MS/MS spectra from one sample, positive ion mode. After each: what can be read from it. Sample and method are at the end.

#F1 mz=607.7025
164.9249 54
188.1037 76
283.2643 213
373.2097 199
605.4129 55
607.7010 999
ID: Not annotated. Eluted at 472 s.

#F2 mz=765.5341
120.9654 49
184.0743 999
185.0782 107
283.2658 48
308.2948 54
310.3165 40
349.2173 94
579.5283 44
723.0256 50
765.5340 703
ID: Unknown. Eluted at 477 s.

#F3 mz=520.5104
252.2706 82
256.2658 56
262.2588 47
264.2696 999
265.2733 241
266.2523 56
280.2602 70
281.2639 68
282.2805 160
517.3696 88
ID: The ion is C34H66NO2+. Class: Sphingolipids. Eluted at 567 s.
Annotated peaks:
- 252.2706 C17H34N+
- 256.2658 C16H34NO+
- 264.2696 C18H34N+
- 282.2805 C18H36NO+

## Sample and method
Sample origin: Homo sapiens
MS platform: maXis
Study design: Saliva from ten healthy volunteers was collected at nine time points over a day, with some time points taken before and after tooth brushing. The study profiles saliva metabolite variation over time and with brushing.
Sample: extract: methanol; method: Vials; time: time point 3; material: saliva
Title: SEED - Saliva Metabolomics
